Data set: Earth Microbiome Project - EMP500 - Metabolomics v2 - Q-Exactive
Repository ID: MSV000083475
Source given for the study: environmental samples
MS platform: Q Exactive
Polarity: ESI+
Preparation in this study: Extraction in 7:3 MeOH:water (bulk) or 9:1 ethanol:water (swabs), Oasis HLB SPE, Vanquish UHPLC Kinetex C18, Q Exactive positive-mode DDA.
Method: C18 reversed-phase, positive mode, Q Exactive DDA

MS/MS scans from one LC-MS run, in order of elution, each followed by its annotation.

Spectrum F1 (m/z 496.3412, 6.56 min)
strong (>30%): 496.3412 [C31H46NO4+ (precursor)] 436.3202 [C29H42NO2+ loss of C2H4O2] 166.0860 [C9H12NO2+]
medium (5-30%): 152.0703 [C8H10NO2+] 284.1640 [C18H22NO2+] 180.1017 [C10H14NO2+] 192.1015 [C11H14NO2+] 178.0861 [C10H12NO2+] 216.1020 [C13H14NO2+] 95.0854 [C7H11+]
Composition C31H46NO4+; not identified further. Estimated probability 0.99.

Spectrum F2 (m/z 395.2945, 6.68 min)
strong (>30%): 395.2943 [C27H39O2+ (precursor)] 95.0854 [C7H11+] 177.1636 [C13H21+] 133.1010
medium (5-30%): 109.1011 [C8H13+] 81.0700 [C6H9+] 243.1378 [C16H19O2+] 199.1480 [C15H19+] 171.1166 [C13H15+] 147.1167 [C11H15+]
Composition C27H39O2+; not identified further. Estimated probability 1.00.

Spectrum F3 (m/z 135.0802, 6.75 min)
strong (>30%): 135.0802 [C9H11O+ (precursor)] 107.0854 [C8H11+ loss of CO]
medium (5-30%): 93.0698 [C7H9+ loss of C2H2O] 117.0697 [C9H9+ loss of H2O] 79.0543 [C6H7+ loss of C3H4O] 91.0541 [C7H7+ loss of C2H4O] 105.0698 [C8H9+ loss of CH2O]
weak (<5%): 55.0183 [C3H3O+ loss of C6H8] 115.0541 55.0547 [C4H7+ loss of C5H4O]
Composition C9H11O+; not identified further. Estimated probability 1.00.

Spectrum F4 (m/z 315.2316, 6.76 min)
strong (>30%): 315.2315 [C21H31O2+ (precursor)] 135.0803 [C9H11O+] 161.1323 [C12H17+] 81.0700 [C6H9+] 121.1010 93.0698 [C7H9+] 95.0855 [C7H11+]
medium (5-30%): 105.0698 [C8H9+] 107.0854 [C8H11+] 95.0491 [C6H7O+]
Ion C21H31O2+, likely [M+H]+ of C21H30O2; structure open. Estimated probability 0.71.

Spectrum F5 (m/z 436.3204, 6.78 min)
strong (>30%): 271.2418 [C20H31+] 436.3215 [C29H42NO2+ (precursor)] 166.0862 [C9H12NO2+] 147.1167 [C11H15+] 192.1017 [C11H14NO2+]
medium (5-30%): 152.0705 [C8H10NO2+] 161.1324 [C12H17+] 95.0855 [C7H11+] 159.1167 [C12H15+] 133.1011
Precursor ion composition C29H42NO2+; no structure assigned.

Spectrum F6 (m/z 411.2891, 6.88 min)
strong (>30%): 411.2873 [C27H39O3+ (precursor)]
medium (5-30%): 95.0855 [C7H11+] 109.1011 [C8H13+] 393.2777 [C27H37O2+ loss of H2O] 379.2991 81.0700 [C6H9+] 123.1167 133.1011 177.1635 [C13H21+] 107.0854 [C8H11+]
Composition C27H39O3+; not identified further. Estimated probability 1.00.

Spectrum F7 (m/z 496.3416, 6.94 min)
strong (>30%): 496.3442 [C31H46NO4+ (precursor)] 436.3213 [C29H42NO2+ loss of C2H4O2] 166.0862 [C9H12NO2+] 152.0705 [C8H10NO2+] 180.1018 [C10H14NO2+]
medium (5-30%): 192.1017 [C11H14NO2+] 178.0861 [C10H12NO2+] 284.1644 [C18H22NO2+] 95.0855 [C7H11+] 216.1018 [C13H14NO2+]
Composition C31H46NO4+; not identified further. Estimated probability 0.99.

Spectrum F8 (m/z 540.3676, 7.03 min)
strong (>30%): 480.3471 [C31H46NO3+ loss of C2H4O2] 540.3683 [C33H50NO5+ (precursor)] 210.1124 [C11H16NO3+] 166.0862 [C9H12NO2+]
medium (5-30%): 95.0855 [C7H11+] 152.0706 [C8H10NO2+] 192.1017 [C11H14NO2+] 180.1019 [C10H14NO2+] 236.1281 [C13H18NO3+] 436.3211 [C29H42NO2+]
Composition C33H50NO5+; not identified further. Estimated probability 0.94.

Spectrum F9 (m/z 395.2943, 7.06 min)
strong (>30%): 395.2940 [C27H39O2+ (precursor)] 175.0752 [C11H11O2+] 95.0854 [C7H11+] 109.1011 [C8H13+] 189.0907 [C12H13O2+] 123.1167 81.0700 [C6H9+]
medium (5-30%): 149.0597 [C9H9O2+] 137.1323 [C10H17+] 105.0697 [C8H9+]
Composition C27H39O2+; not identified further. Estimated probability 0.99.

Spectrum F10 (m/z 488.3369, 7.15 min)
strong (>30%): 452.3154 [C29H42NO3+ loss of 2 H2O] 438.3000 [C28H40NO3+ loss of CH6O2] 194.0809 [C10H12NO3+] 95.0855 [C7H11+]
medium (5-30%): 470.3270 [C29H44NO4+ loss of H2O] 109.1011 [C8H13+] 123.1168 314.1750 [C19H24NO3+] 205.1954 [C15H25+] 81.0700 [C6H9+]
Composition C29H46NO5+; not identified further. Estimated probability 1.00.

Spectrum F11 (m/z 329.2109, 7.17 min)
strong (>30%): 135.0803 [C9H11O+] 329.2115 [C21H29O3+ (precursor)] 131.0854 [C10H11+]
medium (5-30%): 145.1011 [C11H13+] 311.2005 [C21H27O2+ loss of H2O] 133.1010 137.0960 [C9H13O+] 107.0855 [C8H11+] 93.0699 [C7H9+] 95.0855 [C7H11+]
Composition C21H29O3+; not identified further. Estimated probability 1.00.

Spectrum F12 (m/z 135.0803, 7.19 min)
strong (>30%): 135.0802 [C9H11O+ (precursor)]
medium (5-30%): 117.0697 [C9H9+ loss of H2O] 107.0854 [C8H11+ loss of CO] 79.0543 [C6H7+ loss of C3H4O] 93.0698 [C7H9+ loss of C2H2O]
weak (<5%): 91.0541 [C7H7+ loss of C2H4O] 55.0183 [C3H3O+ loss of C6H8] 115.0541 105.0697 [C8H9+ loss of CH2O] 133.0647
Composition C9H11O+; not identified further. May be an in-source fragment. Estimated probability 1.00.

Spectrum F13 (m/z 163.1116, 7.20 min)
strong (>30%): 121.0647 [C8H9O+ loss of C3H6] 163.1116 [C11H15O+ (precursor)] 145.1010 [C11H13+ loss of H2O]
medium (5-30%): 93.0698 [C7H9+ loss of C4H6O] 95.0490 [C6H7O+ loss of C5H8] 107.0854 [C8H11+ loss of C3H4O] 107.0490 [C7H7O+ loss of C4H8] 135.1166 105.0698 [C8H9+ loss of C3H6O] 133.1010
Composition C11H15O+; not identified further. Estimated probability 1.00.

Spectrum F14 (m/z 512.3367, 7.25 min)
strong (>30%): 452.3165 [C29H42NO3+ loss of C2H4O2] 512.3393 [C31H46NO5+ (precursor)] 216.1019 [C13H14NO2+]
medium (5-30%): 186.0912 [C12H12NO+] 232.0967 [C13H14NO3+] 95.0855 [C7H11+] 109.1012 [C8H13+] 434.3049 [C29H40NO2+ loss of C2H6O3] 81.0700 [C6H9+] 131.0855 [C10H11+]
Composition C31H46NO5+; not identified further. Estimated probability 1.00.

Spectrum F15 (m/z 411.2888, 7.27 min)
strong (>30%): 411.2888 [C27H39O3+ (precursor)] 95.0855 [C7H11+] 177.1637 [C13H21+] 109.1011 [C8H13+] 205.1950 [C15H25+]
medium (5-30%): 121.1011 163.1480 [C12H19+] 393.2785 [C27H37O2+ loss of H2O] 159.1168 [C12H15+] 123.0439 [C7H7O2+]
Composition C27H39O3+; not identified further. Estimated probability 1.00.

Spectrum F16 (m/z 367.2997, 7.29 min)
strong (>30%): 367.2998 [C26H39O+ (precursor)]
medium (5-30%): 95.0855 [C7H11+] 109.1011 [C8H13+] 81.0700 [C6H9+] 145.1010 [C11H13+] 107.0855 [C8H11+] 171.1167 [C13H15+] 349.2891 [C26H37+ loss of H2O] 121.1011 177.1636 [C13H21+]
Ion formula probably C26H39O+. Estimated probability 0.84.

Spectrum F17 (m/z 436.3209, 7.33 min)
strong (>30%): 271.2419 [C20H31+] 436.3214 [C29H42NO2+ (precursor)] 166.0862 [C9H12NO2+] 147.1167 [C11H15+] 192.1017 [C11H14NO2+] 152.0705 [C8H10NO2+]
medium (5-30%): 159.1168 [C12H15+] 95.0855 [C7H11+] 133.1011 161.1324 [C12H17+]
Ion formula probably C29H42NO2+. May be an in-source fragment. Estimated probability 0.85.

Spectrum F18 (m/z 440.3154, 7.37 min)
strong (>30%): 440.3162 [C28H42NO3+ (precursor)]
medium (5-30%): 422.3051 [C28H40NO2+ loss of H2O] 234.1124 [C13H16NO3+] 166.0861 [C9H12NO2+] 180.1018 [C10H14NO2+] 178.0861 [C10H12NO2+] 152.0705 [C8H10NO2+] 340.3208 192.1017 [C11H14NO2+] 191.1792 [C14H23+]
Composition C28H42NO3+; not identified further. Estimated probability 0.99.

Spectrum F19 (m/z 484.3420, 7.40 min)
strong (>30%): 466.3315 [C30H44NO3+ loss of H2O] 216.1018 [C13H14NO2+] 260.1281 [C15H18NO3+] 422.3052 [C28H40NO2+ loss of C2H6O2] 424.2849 [C27H38NO3+ loss of C3H8O]
medium (5-30%): 95.0855 [C7H11+] 109.1012 [C8H13+] 191.1790 [C14H23+] 81.0701 [C6H9+] 123.1168
Composition C30H46NO4+; not identified further. Estimated probability 0.99.

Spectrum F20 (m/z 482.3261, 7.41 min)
strong (>30%): 482.3276 [C30H44NO4+ (precursor)] 422.3055 [C28H40NO2+ loss of C2H4O2] 166.0862 [C9H12NO2+]
medium (5-30%): 152.0706 [C8H10NO2+] 180.1018 [C10H14NO2+] 178.0861 [C10H12NO2+] 192.1016 [C11H14NO2+] 284.1642 [C18H22NO2+] 95.0855 [C7H11+] 216.1019 [C13H14NO2+]
Composition C30H44NO4+; not identified further. Estimated probability 0.93.

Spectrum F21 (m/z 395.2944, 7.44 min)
strong (>30%): 395.2942 [C27H39O2+ (precursor)] 95.0854 [C7H11+]
medium (5-30%): 109.1011 [C8H13+] 177.1637 [C13H21+] 243.1378 [C16H19O2+] 81.0700 [C6H9+] 133.1012 123.1168 231.1380 [C15H19O2+] 163.1480 [C12H19+]
Composition C27H39O2+; not identified further. Estimated probability 0.99.

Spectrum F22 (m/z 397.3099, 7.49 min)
strong (>30%): 397.3099 [C27H41O2+ (precursor)] 177.1636 [C13H21+] 379.2991 [C27H39O+ loss of H2O] 189.1634 [C14H21+] 95.0855 [C7H11+] 163.1480 [C12H19+]
medium (5-30%): 109.1011 [C8H13+] 81.0700 [C6H9+] 107.0854 [C8H11+] 121.1011
Composition C27H41O2+; not identified further. Estimated probability 1.00.

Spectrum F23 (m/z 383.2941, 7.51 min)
strong (>30%): 383.2939 [C26H39O2+ (precursor)] 95.0854 [C7H11+]
medium (5-30%): 159.0803 [C11H11O+] 109.1011 [C8H13+] 365.2832 [C26H37O+ loss of H2O] 81.0700 [C6H9+] 177.1635 [C13H21+] 123.1167 137.1323 [C10H17+] 177.0910 [C11H13O2+]
Composition C26H39O2+; not identified further. Estimated probability 1.00.

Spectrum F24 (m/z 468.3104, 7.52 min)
strong (>30%): 393.2786 [C27H37O2+ loss of C2H5NO2] 450.2998 [C29H40NO3+ loss of H2O]
medium (5-30%): 404.2945 [C28H38NO+ loss of CH2O2 + H2O] 468.3114 [C29H42NO4+ (precursor)] 95.0855 [C7H11+] 436.2839 [C28H38NO3+ loss of CH4O] 109.1012 [C8H13+] 427.2812
weak (<5%): 81.0700 [C6H9+] 184.0755 [C12H10NO+]
Composition C29H42NO4+; not identified further. Estimated probability 1.00.

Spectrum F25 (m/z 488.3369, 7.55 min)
strong (>30%): 208.0966 [C11H14NO3+] 428.3156 [C27H42NO3+ loss of C2H4O2] 210.1122 [C11H16NO3+]
medium (5-30%): 488.3373 [C29H46NO5+ (precursor)] 95.0854 [C7H11+] 109.1011 [C8H13+] 128.0341 [C5H6NO3+] 149.1324 [C11H17+] 205.1948 [C15H25+] 163.1480 [C12H19+]
Composition C29H46NO5+; not identified further. Estimated probability 0.99.

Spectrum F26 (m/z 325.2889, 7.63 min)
strong (>30%): 325.2885 [C24H37+ (precursor)] 105.0698 [C8H9+] 95.0854 [C7H11+]
medium (5-30%): 109.1011 [C8H13+] 81.0700 [C6H9+] 173.1323 [C13H17+] 119.0854 [C9H11+] 187.1480 [C14H19+] 159.1167 [C12H15+] 147.1167 [C11H15+]
Composition C24H37+; not identified further. Estimated probability 0.94.

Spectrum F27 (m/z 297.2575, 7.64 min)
strong (>30%): 297.2574 [C22H33+ (precursor)]
medium (5-30%): 159.1167 [C12H15+] 95.0854 [C7H11+] 93.0698 [C7H9+] 121.1010 145.1010 [C11H13+] 189.1636 [C14H21+] 173.1323 [C13H17+] 119.0854 [C9H11+] 227.1793 [C17H23+ loss of C5H10]
Composition C22H33+; not identified further. Estimated probability 0.92.

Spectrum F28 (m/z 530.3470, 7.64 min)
strong (>30%): 395.2941 [C27H39O2+] 413.3046 [C27H41O3+] 177.0908 [C11H13O2+] 76.0395 [C2H6NO2+] 470.3247 [C29H44NO4+ loss of C2H4O2] 95.0855 [C7H11+] 109.1011 [C8H13+] 205.1949 [C15H25+] 203.1063 [C13H15O2+] 257.1536 [C17H21O2+]
Composition C31H48NO6+; not identified further. Estimated probability 0.99.

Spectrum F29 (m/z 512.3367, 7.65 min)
strong (>30%): 216.1018 [C13H14NO2+] 434.3049 [C29H40NO2+ loss of C2H6O3]
medium (5-30%): 452.3160 [C29H42NO3+ loss of C2H4O2] 232.0967 [C13H14NO3+] 512.3392 [C31H46NO5+ (precursor)] 186.0912 [C12H12NO+] 95.0855 [C7H11+] 109.1013 [C8H13+]
weak (<5%): 217.1098 81.0700 [C6H9+]
Composition C31H46NO5+; not identified further. Estimated probability 0.99.

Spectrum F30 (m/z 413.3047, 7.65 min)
strong (>30%): 413.3061 [C27H41O3+ (precursor)] 95.0855 [C7H11+] 395.2948 [C27H39O2+ loss of H2O]
medium (5-30%): 109.1012 [C8H13+] 297.2570 [C22H33+] 189.1636 [C14H21+] 177.1635 [C13H21+] 177.0909 [C11H13O2+] 163.1480 [C12H19+] 123.1168
Composition C27H41O3+; not identified further. Estimated probability 1.00. May be an in-source fragment of F28.

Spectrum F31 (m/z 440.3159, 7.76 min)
strong (>30%): 440.3155 [C28H42NO3+ (precursor)]
medium (5-30%): 152.0705 [C8H10NO2+] 422.3047 [C28H40NO2+ loss of H2O] 234.1123 [C13H16NO3+] 166.0861 [C9H12NO2+] 178.0861 [C10H12NO2+] 191.1792 [C14H23+] 216.1017 [C13H14NO2+] 230.1174 [C14H16NO2+] 180.1018 [C10H14NO2+]
Composition C28H42NO3+; not identified further. Estimated probability 0.99.

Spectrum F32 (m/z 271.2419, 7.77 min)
strong (>30%): 271.2416 [C20H31+ (precursor)] 119.0854 [C9H11+]
medium (5-30%): 187.1479 [C14H19+ loss of C6H12] 133.1010 147.1167 [C11H15+] 201.1635 [C15H21+ loss of C5H10] 145.1010 [C11H13+] 95.0855 [C7H11+] 159.1167 [C12H15+] 173.1323 [C13H17+ loss of C7H14]
Composition C20H31+; not identified further. Estimated probability 1.00.

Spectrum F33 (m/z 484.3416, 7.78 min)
strong (>30%): 452.3155 [C29H42NO3+ loss of CH4O] 484.3422 [C30H46NO4+ (precursor)] 95.0855 [C7H11+] 234.1124 [C13H16NO3+] 232.0966 [C13H14NO3+] 109.1011 [C8H13+] 246.1123 [C14H16NO3+] 266.1385 [C14H20NO4+] 206.0810 [C11H12NO3+] 186.0911 [C12H12NO+]
Ion C30H46NO4+, likely [M+H]+ of C30H45NO4; structure open. Estimated probability 0.85.

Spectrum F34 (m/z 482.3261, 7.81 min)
strong (>30%): 450.2999 [C29H40NO3+ loss of CH4O] 482.3275 [C30H44NO4+ (precursor)] 95.0855 [C7H11+] 232.0968 [C13H14NO3+] 109.1012 [C8H13+] 166.0862 [C9H12NO2+] 422.3064 [C28H40NO2+ loss of C2H4O2] 177.1637 [C13H21+] 230.0811 [C13H12NO3+] 184.0756 [C12H10NO+]
Formula only (level 4): C30H43NO4, [M+H]+.

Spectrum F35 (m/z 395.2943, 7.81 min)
strong (>30%): 395.2943 [C27H39O2+ (precursor)] 95.0855 [C7H11+] 109.1012 [C8H13+] 175.0752 [C11H11O2+]
medium (5-30%): 147.0803 [C10H11O+] 81.0701 [C6H9+] 123.1167 151.1479 [C11H19+] 177.1637 [C13H21+] 367.3002 [C26H39O+ loss of CO]
Composition C27H39O2+; not identified further. Estimated probability 0.99.

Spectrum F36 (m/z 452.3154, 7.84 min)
strong (>30%): 452.3132 [C29H42NO3+ (precursor)] 406.3102 [C28H40NO+ loss of CH2O2]
medium (5-30%): 246.1124 [C14H16NO3+] 186.0912 [C12H12NO+] 232.0967 [C13H14NO3+] 166.0497 [C8H8NO3+] 95.0854 [C7H11+] 109.1012 [C8H13+] 200.1069 [C13H14NO+] 119.0855 [C9H11+]
Composition C29H42NO3+; not identified further. Estimated probability 1.00.

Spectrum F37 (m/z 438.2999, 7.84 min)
strong (>30%): 438.2999 [C28H40NO3+ (precursor)] 191.1791 [C14H23+] 190.0860 [C11H12NO2+]
medium (5-30%): 232.0966 [C13H14NO3+] 95.0854 [C7H11+] 420.2893 [C28H38NO2+ loss of H2O] 137.1323 [C10H17+] 109.1011 [C8H13+] 135.1166 121.1010
Composition C28H40NO3+; not identified further. Estimated probability 0.98.

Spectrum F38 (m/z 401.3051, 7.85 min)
strong (>30%): 383.2935 [C26H39O2+ loss of H2O] 365.2835 [C26H37O+ loss of 2 H2O] 95.0855 [C7H11+] 191.1794 [C14H23+] 109.1011 [C8H13+] 123.1166 137.1324 [C10H17+] 81.0700 [C6H9+] 147.0803 [C10H11O+] 173.0961 [C12H13O+]
Composition C26H41O3+; not identified further. Estimated probability 1.00.
